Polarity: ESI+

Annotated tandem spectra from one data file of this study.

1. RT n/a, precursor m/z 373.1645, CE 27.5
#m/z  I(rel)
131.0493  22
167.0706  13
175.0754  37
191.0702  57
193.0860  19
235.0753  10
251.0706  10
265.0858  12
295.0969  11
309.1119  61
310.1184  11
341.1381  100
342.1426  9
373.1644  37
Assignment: Fragments: 341.1381 C20H21O5+, 309.1119 C19H17O4+, 191.0702 C11H11O3+, 175.0754 C11H11O2+. Ion formula C21H25O6+; adduct and structure open.

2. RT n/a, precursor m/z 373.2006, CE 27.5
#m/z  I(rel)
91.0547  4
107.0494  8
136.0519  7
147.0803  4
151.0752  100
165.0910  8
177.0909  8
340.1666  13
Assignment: Ion formula C22H29O5+; adduct and structure open.

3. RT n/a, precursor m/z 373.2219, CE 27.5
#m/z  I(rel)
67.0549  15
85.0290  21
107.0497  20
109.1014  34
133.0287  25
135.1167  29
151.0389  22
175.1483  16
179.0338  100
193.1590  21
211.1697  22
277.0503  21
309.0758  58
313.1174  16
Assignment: Ion formula C19H33O7+; adduct and structure open.
Possible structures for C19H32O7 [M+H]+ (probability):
9-Hydroxy-7-megastigmen-3-one glucoside, CC(C=CC1C(C)CC(=O)CC1(C)C)OC1OC(CO)C(O)C(O)C1O, p=0.07
CC1=CC(=O)CC(C)(C)C1CCC(C)OC1OC(CO)C(O)C(O)C1O, p=0.05
CC(=O)C=CC1C(C)CC(OC2OC(CO)C(O)C(O)C2O)CC1(C)C, p=0.04
not listed, p=0.84

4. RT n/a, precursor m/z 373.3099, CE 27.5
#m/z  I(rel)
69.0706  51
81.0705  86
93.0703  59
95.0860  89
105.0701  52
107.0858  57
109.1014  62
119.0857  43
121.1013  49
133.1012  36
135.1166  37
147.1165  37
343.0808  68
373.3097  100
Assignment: Ion formula C25H41O2+; adduct and structure open. Likely class: Prenol lipids.

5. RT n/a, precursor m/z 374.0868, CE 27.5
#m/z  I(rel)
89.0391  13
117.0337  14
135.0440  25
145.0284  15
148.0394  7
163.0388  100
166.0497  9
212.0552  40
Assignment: Fragments: 212.0552 C9H10NO5+, 163.0388 C9H7O3+, 145.0284 C9H5O2+, 135.0440 C8H7O2+, 117.0337 C8H5O+, 89.0391 C7H5+. Ion formula C18H16NO8+; adduct and structure open.

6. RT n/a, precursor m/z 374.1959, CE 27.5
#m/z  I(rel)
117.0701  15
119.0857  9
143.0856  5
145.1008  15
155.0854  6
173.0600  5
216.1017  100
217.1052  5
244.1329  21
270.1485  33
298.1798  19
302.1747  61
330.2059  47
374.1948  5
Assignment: [M+H]+, C21H27NO5, CCOC(=O)OC1=C(c2cc(C)ccc2C)C(=O)NC12CCC(OC)CC2, Spirotetramat [level 2] Isomers are not excluded. (Benzenoids > Benzene and substituted derivatives)

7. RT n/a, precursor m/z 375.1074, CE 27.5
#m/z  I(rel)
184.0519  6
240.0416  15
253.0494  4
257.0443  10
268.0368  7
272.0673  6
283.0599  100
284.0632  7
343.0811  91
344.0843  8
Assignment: Ion C19H19O8+, likely [M+H]+ of C19H18O8; structure open.
Possible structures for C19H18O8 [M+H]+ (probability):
COC(=O)c1cc(OC)ccc1C(=O)c1cc(OC)c(O)cc1C(=O)OC, p=0.10
Pinophilone B, COC(=O)c1cc(OC)cc(OC)c1C(=O)c1coc2c(c1=O)OC(C)C2, p=0.06
not listed, p=0.84

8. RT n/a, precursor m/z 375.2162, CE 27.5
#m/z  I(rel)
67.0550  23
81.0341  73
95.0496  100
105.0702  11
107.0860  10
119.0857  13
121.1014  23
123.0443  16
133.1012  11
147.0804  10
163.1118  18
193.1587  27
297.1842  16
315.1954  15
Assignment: Ion formula C22H31O5+; adduct and structure open. Likely class: Prenol lipids.

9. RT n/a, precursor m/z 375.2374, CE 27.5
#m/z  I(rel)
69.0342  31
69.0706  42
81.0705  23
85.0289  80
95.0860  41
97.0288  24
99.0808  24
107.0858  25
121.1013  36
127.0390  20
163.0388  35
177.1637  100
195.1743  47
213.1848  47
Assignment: Ion formula C19H35O7+; adduct and structure open.

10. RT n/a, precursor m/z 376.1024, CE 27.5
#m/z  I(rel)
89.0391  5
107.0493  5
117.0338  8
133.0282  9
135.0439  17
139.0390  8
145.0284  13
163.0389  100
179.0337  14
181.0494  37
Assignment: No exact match. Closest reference: Clovamide, O=C(C=Cc1ccc(O)c(O)c1)NC(Cc1ccc(O)c(O)c1)C(=O)O ([M+H]+ 360.1078), shifted by +15.9949 (+O). Likely C18H17NO8, observed as [M+H]+. Treat the relationship as a lead only.

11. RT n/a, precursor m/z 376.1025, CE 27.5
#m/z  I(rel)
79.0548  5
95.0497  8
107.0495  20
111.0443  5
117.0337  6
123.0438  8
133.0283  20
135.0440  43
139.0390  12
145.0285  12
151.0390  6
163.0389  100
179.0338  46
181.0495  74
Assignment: Ion formula C18H18NO8+; adduct and structure open.

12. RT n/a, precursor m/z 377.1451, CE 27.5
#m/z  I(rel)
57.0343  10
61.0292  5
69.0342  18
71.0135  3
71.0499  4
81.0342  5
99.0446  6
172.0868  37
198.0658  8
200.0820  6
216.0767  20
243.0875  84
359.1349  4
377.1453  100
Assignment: C17H20N4O6, seen as [M+H]+. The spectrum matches Riboflavin, Cc1cc2nc3c(=O)[nH]c(=O)nc-3n(CC(O)C(O)C(O)CO)c2cc1C (MSI level 2).

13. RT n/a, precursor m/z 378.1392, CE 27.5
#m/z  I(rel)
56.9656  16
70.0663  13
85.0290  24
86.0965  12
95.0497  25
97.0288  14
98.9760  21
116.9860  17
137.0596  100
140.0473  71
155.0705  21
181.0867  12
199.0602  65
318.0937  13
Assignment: Ion formula C15H24NO10+; adduct and structure open.

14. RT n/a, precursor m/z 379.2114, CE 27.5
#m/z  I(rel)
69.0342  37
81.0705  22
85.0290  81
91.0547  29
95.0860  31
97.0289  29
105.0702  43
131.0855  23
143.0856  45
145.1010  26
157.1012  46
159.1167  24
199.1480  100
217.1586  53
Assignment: Fragment formulas: 217.1586 C15H21O+, 199.1480 C15H19+, 157.1012 C12H13+, 85.0290 C4H5O2+. Ion formula C21H31O6+; adduct and structure open.

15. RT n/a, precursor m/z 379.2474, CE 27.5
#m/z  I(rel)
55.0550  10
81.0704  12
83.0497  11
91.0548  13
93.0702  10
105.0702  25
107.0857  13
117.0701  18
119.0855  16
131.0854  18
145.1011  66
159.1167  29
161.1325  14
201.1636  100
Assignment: Assigned ions: 201.1636 C15H21+, 159.1167 C12H15+, 145.1011 C11H13+, 105.0702 C8H9+. Ion C22H35O5+, likely [M+H]+ of C22H34O5; structure open. Likely class: Prenol lipids.
Possible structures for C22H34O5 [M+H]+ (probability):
CC(=O)OCC1=CCC2C(C)(C)CCCC2(C)C12CCC(C)(CC(=O)O)O2, p=0.22
not listed, p=0.78

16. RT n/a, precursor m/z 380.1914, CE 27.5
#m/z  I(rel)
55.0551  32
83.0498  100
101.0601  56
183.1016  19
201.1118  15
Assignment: Ion formula C16H30NO9+; adduct and structure open.

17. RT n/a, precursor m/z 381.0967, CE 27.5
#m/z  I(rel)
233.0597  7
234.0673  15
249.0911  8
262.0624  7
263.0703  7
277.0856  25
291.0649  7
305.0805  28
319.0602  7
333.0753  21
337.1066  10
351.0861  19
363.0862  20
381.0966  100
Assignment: Fragments: 305.0805 C19H13O4+, 277.0856 C18H13O3+. Ion C21H17O7+, likely [M+H]+ of C21H16O7; structure open.
Possible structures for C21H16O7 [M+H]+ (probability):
Diphyllin, COc1cc2c(O)c3c(c(-c4ccc5c(c4)OCO5)c2cc1OC)C(=O)OC3, p=0.10
Chinensinaphthol, COc1ccc(-c2c3c(c(O)c4cc5c(cc24)OCO5)COC3=O)cc1OC, p=0.06
not listed, p=0.84

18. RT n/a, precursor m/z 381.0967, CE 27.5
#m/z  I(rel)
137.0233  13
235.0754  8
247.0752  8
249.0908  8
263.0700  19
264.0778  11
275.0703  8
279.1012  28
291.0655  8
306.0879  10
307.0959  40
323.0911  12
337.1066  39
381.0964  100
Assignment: Ion C21H17O7+, likely [M+H]+ of C21H16O7; structure open.

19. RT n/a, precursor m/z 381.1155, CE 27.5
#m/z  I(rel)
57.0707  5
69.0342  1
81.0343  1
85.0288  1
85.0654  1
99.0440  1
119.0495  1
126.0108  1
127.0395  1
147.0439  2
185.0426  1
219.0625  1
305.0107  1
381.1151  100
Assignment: Ion C16H22NaO9+, likely [M+Na]+ of C16H22O9; structure open.

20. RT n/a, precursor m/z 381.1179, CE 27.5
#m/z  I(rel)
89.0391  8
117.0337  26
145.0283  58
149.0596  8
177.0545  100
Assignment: Ion formula C18H21O9+; adduct and structure open. Likely class: Cinnamic acids and derivatives.

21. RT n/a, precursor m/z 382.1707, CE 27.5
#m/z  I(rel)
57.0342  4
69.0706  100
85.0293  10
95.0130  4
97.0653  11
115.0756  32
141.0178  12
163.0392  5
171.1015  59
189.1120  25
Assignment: Assigned ions: 189.1120 C9H17O4+, 171.1015 C9H15O3+, 115.0756 C6H11O2+, 69.0706 C5H9+. Ion C15H28NO10+, likely [M+NH4]+ of C15H24O10; structure open.

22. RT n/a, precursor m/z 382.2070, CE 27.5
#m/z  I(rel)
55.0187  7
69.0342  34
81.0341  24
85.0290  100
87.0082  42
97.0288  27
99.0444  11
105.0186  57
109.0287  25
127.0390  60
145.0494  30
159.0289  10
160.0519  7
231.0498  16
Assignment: Ion C16H32NO9+, likely [M+NH4]+ of C16H28O9; structure open. Likely class: Fatty Acyls.

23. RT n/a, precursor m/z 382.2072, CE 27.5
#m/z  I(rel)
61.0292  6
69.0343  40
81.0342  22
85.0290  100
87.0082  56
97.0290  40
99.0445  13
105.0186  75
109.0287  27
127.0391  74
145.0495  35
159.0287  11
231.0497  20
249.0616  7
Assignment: Ion C16H32NO9+, likely [M+NH4]+ of C16H28O9; structure open. Likely class: Fatty Acyls.

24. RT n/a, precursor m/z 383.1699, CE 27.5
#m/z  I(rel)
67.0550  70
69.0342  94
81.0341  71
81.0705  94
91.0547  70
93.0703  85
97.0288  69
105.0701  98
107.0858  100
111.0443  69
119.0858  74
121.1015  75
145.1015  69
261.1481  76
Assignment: Main product ions: 107.0858 C8H11+, 105.0701 C8H9+, 69.0342 C4H5O+. Ion formula C19H27O8+; adduct and structure open.

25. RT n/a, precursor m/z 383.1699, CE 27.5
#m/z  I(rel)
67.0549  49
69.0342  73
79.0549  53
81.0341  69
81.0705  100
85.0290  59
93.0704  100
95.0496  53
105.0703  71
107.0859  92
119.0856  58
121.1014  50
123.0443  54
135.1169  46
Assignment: Peaks explained: 93.0704 C7H9+, 81.0705 C6H9+. Ion formula C19H27O8+; adduct and structure open.

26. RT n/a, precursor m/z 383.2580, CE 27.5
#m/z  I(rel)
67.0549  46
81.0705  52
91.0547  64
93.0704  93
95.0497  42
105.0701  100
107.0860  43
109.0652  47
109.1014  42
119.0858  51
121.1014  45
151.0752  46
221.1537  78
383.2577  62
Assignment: Fragments: 105.0701 C8H9+, 93.0704 C7H9+, 91.0547 C7H7+. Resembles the [M+H-H2O]+ spectrum of 5-[2-(furan-3-yl)ethyl]-8-hydroxy-5,6,8a-trimethyl-3,4,4a,6,7,8-hexahydronaphthalene-1-carboxylic acid (CC1CC(O)C2(C)C(C(=O)O)=CCCC2C1(C)CCc1ccoc1, m/z 315.1955); the precursor differs by +C5H8. That gives C25H35O3+. The link is tentative.

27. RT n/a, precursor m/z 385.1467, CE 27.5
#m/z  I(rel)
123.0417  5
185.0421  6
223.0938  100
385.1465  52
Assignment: Ion C16H26NaO9+, likely [M+Na]+ of C16H26O9; structure open.

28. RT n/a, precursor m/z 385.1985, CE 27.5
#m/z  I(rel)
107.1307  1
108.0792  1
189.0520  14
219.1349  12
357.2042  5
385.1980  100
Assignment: Ion formula C21H30NaO5+; adduct and structure open.

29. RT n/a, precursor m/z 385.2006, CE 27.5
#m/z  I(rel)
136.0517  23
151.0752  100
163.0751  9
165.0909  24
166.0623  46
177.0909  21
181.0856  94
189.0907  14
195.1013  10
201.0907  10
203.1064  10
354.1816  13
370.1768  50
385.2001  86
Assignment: Peaks explained: 181.0856 C10H13O3+, 165.0909 C10H13O2+, 151.0752 C9H11O2+. Best ion formula, uncertain: C23H29O5+.

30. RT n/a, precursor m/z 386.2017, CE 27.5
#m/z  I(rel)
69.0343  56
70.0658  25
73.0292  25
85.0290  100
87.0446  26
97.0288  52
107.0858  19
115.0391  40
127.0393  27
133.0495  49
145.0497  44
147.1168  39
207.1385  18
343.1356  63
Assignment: Ion formula C15H32NO10+; adduct and structure open.
